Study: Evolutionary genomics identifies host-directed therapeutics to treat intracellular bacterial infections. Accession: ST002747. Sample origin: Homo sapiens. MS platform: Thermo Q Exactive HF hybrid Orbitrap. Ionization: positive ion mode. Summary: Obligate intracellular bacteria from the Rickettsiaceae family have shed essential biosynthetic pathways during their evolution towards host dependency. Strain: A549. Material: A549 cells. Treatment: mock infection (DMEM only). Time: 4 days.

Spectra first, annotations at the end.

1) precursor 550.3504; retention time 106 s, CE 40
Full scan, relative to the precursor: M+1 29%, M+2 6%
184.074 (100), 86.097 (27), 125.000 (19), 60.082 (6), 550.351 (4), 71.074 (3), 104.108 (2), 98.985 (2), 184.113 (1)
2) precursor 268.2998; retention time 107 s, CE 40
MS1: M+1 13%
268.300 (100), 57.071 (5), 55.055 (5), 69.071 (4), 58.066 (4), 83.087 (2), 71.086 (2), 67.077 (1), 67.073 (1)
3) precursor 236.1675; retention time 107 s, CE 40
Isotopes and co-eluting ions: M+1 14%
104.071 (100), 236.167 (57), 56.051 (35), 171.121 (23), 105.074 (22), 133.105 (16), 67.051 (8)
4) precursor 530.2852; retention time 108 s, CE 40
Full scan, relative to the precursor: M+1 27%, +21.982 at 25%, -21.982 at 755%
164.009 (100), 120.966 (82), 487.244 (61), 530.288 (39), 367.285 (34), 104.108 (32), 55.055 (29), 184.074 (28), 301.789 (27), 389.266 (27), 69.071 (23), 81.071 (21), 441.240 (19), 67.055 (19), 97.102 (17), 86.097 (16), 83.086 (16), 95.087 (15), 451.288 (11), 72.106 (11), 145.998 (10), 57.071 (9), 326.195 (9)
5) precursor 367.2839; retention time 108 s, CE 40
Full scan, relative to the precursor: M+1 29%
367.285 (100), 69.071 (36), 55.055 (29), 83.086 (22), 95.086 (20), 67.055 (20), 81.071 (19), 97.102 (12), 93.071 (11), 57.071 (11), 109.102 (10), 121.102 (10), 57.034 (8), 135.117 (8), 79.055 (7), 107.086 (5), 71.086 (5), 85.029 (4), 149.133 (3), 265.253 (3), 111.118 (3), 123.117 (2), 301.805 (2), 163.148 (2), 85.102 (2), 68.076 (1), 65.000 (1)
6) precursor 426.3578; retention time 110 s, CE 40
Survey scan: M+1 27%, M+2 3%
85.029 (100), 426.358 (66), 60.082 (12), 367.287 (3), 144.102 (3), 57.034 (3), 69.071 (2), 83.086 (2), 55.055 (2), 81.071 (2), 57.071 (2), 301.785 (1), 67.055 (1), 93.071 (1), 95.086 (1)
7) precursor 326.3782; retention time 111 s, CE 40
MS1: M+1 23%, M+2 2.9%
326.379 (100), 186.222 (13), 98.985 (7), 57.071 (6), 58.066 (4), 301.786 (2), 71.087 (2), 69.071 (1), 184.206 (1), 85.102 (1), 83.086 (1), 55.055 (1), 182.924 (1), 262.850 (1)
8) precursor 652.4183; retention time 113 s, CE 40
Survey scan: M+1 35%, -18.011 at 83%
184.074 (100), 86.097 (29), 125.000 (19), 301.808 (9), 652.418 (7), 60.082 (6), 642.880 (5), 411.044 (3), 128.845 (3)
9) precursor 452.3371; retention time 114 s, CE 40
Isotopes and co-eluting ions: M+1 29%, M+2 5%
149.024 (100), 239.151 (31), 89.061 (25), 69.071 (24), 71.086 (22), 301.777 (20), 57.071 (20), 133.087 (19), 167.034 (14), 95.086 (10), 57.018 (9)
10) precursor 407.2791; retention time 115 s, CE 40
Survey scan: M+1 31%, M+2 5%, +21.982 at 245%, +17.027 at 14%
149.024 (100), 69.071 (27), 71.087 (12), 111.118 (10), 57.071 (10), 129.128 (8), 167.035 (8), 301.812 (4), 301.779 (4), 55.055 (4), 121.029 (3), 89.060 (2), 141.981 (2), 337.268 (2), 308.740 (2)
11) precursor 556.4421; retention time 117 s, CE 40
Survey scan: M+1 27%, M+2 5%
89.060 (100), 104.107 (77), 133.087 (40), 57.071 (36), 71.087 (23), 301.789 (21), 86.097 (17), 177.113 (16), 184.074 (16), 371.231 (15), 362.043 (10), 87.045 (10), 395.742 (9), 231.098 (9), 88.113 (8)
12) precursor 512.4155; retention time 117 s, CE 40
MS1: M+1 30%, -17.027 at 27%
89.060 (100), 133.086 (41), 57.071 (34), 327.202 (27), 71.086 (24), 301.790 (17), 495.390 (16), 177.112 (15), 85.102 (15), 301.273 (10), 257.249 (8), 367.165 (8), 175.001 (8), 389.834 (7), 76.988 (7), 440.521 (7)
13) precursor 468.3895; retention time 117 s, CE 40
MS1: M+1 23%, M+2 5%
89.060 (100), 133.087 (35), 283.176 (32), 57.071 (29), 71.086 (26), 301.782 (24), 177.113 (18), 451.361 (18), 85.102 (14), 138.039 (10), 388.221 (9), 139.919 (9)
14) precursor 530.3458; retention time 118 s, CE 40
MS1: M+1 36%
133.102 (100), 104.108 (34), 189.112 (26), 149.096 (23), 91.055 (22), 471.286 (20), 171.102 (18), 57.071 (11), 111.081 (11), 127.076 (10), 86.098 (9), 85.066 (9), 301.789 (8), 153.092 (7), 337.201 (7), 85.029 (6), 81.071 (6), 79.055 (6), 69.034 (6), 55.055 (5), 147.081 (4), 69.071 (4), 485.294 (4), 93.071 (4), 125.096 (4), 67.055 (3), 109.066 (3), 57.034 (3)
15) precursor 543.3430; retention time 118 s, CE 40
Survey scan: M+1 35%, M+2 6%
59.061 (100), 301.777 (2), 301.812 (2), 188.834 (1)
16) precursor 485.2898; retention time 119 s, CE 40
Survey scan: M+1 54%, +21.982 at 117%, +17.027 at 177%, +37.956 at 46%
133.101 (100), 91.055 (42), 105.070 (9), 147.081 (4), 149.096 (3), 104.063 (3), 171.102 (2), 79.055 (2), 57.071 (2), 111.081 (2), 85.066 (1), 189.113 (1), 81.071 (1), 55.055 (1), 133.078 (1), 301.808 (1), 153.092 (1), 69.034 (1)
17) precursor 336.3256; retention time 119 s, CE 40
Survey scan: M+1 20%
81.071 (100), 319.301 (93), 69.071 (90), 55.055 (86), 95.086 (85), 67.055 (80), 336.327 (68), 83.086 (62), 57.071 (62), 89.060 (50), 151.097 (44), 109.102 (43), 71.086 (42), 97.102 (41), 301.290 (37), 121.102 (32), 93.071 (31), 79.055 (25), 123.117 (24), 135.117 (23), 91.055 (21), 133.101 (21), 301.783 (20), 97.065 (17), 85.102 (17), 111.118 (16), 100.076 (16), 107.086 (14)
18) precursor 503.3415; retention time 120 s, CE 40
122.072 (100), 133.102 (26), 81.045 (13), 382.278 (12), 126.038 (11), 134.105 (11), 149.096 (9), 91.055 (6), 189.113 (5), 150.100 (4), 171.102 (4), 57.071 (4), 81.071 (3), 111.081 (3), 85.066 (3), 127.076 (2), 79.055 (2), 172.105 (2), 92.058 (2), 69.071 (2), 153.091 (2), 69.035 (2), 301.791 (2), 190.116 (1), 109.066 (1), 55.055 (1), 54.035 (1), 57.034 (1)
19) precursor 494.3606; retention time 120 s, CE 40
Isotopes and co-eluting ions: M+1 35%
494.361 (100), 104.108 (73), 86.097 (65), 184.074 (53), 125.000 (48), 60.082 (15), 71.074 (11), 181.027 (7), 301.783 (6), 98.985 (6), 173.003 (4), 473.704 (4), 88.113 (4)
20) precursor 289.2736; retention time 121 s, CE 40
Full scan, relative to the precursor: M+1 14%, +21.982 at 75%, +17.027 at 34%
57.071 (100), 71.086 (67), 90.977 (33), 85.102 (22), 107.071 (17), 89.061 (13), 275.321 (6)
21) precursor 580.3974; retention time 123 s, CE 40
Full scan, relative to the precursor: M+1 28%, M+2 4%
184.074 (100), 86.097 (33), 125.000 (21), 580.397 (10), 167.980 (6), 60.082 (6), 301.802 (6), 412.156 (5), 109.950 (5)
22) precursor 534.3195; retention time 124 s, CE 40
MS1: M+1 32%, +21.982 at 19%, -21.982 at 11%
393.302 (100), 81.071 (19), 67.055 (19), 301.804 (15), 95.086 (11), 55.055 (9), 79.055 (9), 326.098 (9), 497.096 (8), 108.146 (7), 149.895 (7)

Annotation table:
1 (550.3504): The ion is C27H53NO8P+. Class: Glycerophospholipids. Estimated probability 1.00.
Fragment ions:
  60.082: C3H10N+
  86.097: C5H12N+
  125.000: C2H6O4P+
  184.074: C5H15NO4P+
  550.351: precursor
2 (268.2998): The ion is C18H38N+. Class: Organonitrogen compounds. Estimated probability 1.00.
Fragment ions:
  55.055: C4H7+
  57.071: C4H9+
  58.066: C3H8N+
  69.071: C5H9+
  71.086: C5H11+
  83.087: C6H11+
  268.300: precursor
Structure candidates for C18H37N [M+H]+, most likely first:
  N,N-dimethylhexadec-4-en-1-amine, CCCCCCCCCCCC=CCCCN(C)C, p=0.13
  not listed, p=0.87
3 (236.1675): No confident match or formula.
4 (530.2852): The ion is C24H46NNaO8P+. Estimated probability 0.97.
Fragment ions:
  55.055: C4H7+
  57.071: C4H9+
  67.055: C5H7+
  69.071: C5H9+
  81.071: C6H9+
  83.086: C6H11+
  86.097: C5H12N+
  95.087: C7H11+
  97.102: C7H13+
  104.108: C5H14NO+
  145.998: C2H6NNaO3P+
  164.009: C2H8NNaO4P+
  326.195: C15H29NNaO5+
  367.285: C20H40NaO4+
  441.240: C21H39NaO6P+
  530.288: precursor
5 (367.2839): The ion is C22H39O4+. May be an in-source fragment.
Fragment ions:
  55.055: C4H7+
  57.034: C3H5O+
  57.071: C4H9+
  67.055: C5H7+
  69.071: C5H9+
  71.086: C5H11+
  79.055: C6H7+
  81.071: C6H9+
  83.086: C6H11+
  85.029: C4H5O2+
  85.102: C6H13+
  93.071: C7H9+
  95.086: C7H11+
  97.102: C7H13+
  107.086: C8H11+
  109.102: C8H13+
  111.118: C8H15+
  121.102: C9H13+
  123.117: C9H15+
  135.117: C10H15+
  149.133: C11H17+
  367.285: precursor
6 (426.3578): The ion is C25H48NO4+. Class: Fatty Acyls.
Fragment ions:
  60.082: C3H10N+
  85.029: C4H5O2+
  426.358: precursor
7 (326.3782): [M]+ of C22H48N: Didecyl-dimethylammonium, CCCCCCCCCC[N+](C)(C)CCCCCCCCCC, or an isomer much like it.
Fragment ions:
  55.055: C4H7+
  57.071: C4H9+
  58.066: C3H8N+
  69.071: C5H9+
  71.087: C5H11+
  83.086: C6H11+
  85.102: C6H13+
  184.206: C12H26N+
  186.222: C12H28N+
  326.379: precursor
Structure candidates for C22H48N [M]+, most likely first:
  Didecyl-dimethylammonium, CCCCCCCCCC[N+](C)(C)CCCCCCCCCC, p=0.94
  not listed, p=0.06
8 (652.4183): The ion is C32H63NO10P+.
Fragment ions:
  60.082: C3H10N+
  86.097: C5H12N+
  125.000: C2H6O4P+
  184.074: C5H15NO4P+
  652.418: precursor
9 (452.3371): Ion C26H46NO5+, likely [M+NH4]+ of C26H42O5; structure open. Class: Benzene and substituted derivatives. Estimated probability 0.93.
Fragment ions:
  57.071: C4H9+
  69.071: C5H9+
  71.086: C5H11+
  95.086: C7H11+
  149.024: C8H5O3+
10 (407.2791): Ion C24H39O5+, likely [M+H]+ of C24H38O5; structure open. Estimated probability 0.97.
Fragment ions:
  57.071: C4H9+
  69.071: C5H9+
  71.087: C5H11+
  111.118: C8H15+
  129.128: C8H17O+
  149.024: C8H5O3+
  167.035: C8H7O4+
11 (556.4421): The ion is C28H62NO9+.
Fragment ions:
  57.071: C4H9+
  71.087: C5H11+
  87.045: C4H7O2+
  89.060: C4H9O2+
  133.087: C6H13O3+
  177.113: C8H17O4+
  184.074: C9H12O4+•
  371.231: C16H35O9+
12 (512.4155): Ion C26H58NO8+, likely [M+NH4]+ of C26H54O8; structure open.
Fragment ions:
  57.071: C4H9+
  71.086: C5H11+
  76.988: CHO4+
  85.102: C6H13+
  89.060: C4H9O2+
  133.086: C6H13O3+
  257.249: C16H33O2+
Structure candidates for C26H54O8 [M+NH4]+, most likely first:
  Dodecylheptaglycol, CCCCCCCCCCCCOCCOCCOCCOCCOCCOCCOCCO, p=0.56
  not listed, p=0.44
13 (468.3895): Ion C24H54NO7+, likely [M+NH4]+ of C24H50O7; structure open. Class: Organooxygen compounds. Estimated probability 0.96.
Fragment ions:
  57.071: C4H9+
  71.086: C5H11+
  85.102: C6H13+
  283.176: C12H27O7+
Structure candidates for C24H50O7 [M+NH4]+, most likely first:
  Hexaethylene glycol monododecyl ether, CCCCCCCCCCCCOCCOCCOCCOCCOCCOCCO, p=0.56
  not listed, p=0.44
14 (530.3458): The ion is C31H48NO6+.
Fragment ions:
  55.055: C4H7+
  57.071: C4H9+
  69.034: C4H5O+
  69.071: C5H9+
  79.055: C6H7+
  81.071: C6H9+
  85.029: C4H5O2+
  85.066: C5H9O+
  91.055: C7H7+
  111.081: C7H11O+
  127.076: C7H11O2+
  133.102: C10H13+
  147.081: C10H11O+
  149.096: C10H13O+
  153.092: C9H13O2+
  171.102: C9H15O3+
  485.294: C29H41O6+
15 (543.3430): The ion is C31H47N2O6+. This ion alone may not settle the call.
Fragment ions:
  59.061: C2H7N2+
16 (485.2898): [M+H]+ of C29H40O6; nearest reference CCCc1ccc(C2OC(C(O)CO)C3OC(c4ccc(CCC)cc4)OC(CCC)C3O2)cc1, or a close isomer.
Fragment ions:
  91.055: C7H7+
  105.070: C8H9+
  111.081: C7H11O+
  133.101: C10H13+
  147.081: C10H11O+
  149.096: C10H13O+
  153.092: C9H13O2+
17 (336.3256): The ion is C22H42NO+. Estimated probability 0.99.
Fragment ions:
  55.055: C4H7+
  57.071: C4H9+
  67.055: C5H7+
  69.071: C5H9+
  71.086: C5H11+
  79.055: C6H7+
  81.071: C6H9+
  83.086: C6H11+
  85.102: C6H13+
  91.055: C7H7+
  93.071: C7H9+
  95.086: C7H11+
  97.065: C6H9O+
  97.102: C7H13+
  100.076: C5H10NO+
  107.086: C8H11+
  109.102: C8H13+
  111.118: C8H15+
  121.102: C9H13+
  123.117: C9H15+
  133.101: C10H13+
  135.117: C10H15+
  319.301: C22H39O+
  336.327: precursor
18 (503.3415): Ion C28H47N4O2S+, likely [M]+ of C28H47N4O2S; structure open. Estimated probability 0.92.
Fragment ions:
  81.045: C4H5N2+
  91.055: C7H7+
  122.072: C6H8N3+
  126.038: C6H8NS+
  133.102: C10H13+
  149.096: C10H13O+
  382.278: C20H38N4OS+•
Structure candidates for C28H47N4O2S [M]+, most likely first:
  CCCCCCCCCCCCCCCC(=O)OCCc1sc[n+](Cc2cnc(C)nc2N)c1C (in silico), p=0.12
  CCCCCCCCCCCCCCCC(=O)Nc1nc(C)ncc1C[n+]1csc(CCO)c1C (in silico), p=0.05
  not listed, p=0.83
19 (494.3606): [M+H]+ of LPC O-17:1, C25H52NO6P.
Fragment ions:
  60.082: C3H10N+
  86.097: C5H12N+
  88.113: C5H14N+
  98.985: H4O4P+
  104.108: C5H14NO+
  125.000: C2H6O4P+
  181.027: C5H10O5P+
  184.074: C5H15NO4P+
  494.361: precursor
20 (289.2736): Ion C17H37O3+, likely [M+H]+ of C17H36O3; structure open. Estimated probability 0.97.
Fragment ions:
  57.071: C4H9+
  71.086: C5H11+
  85.102: C6H13+
  107.071: C4H11O3+
Structure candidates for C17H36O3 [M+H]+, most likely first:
  2-(2-tridecoxyethoxy)ethanol, CCCCCCCCCCCCCOCCOCCO, p=0.27
  not listed, p=0.73
21 (580.3974): The ion is C29H59NO8P+. Class: Glycerophospholipids. Estimated probability 1.00.
Fragment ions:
  60.082: C3H10N+
  86.097: C5H12N+
  125.000: C2H6O4P+
  184.074: C5H15NO4P+
  580.397: precursor
22 (534.3195): The ion is C26H49NO8P+. Class: Glycerophospholipids. Estimated probability 0.99.
Fragment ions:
  55.055: C4H7+
  67.055: C5H7+
  79.055: C6H7+
  81.071: C6H9+
  95.086: C7H11+
  393.302: C24H41O4+
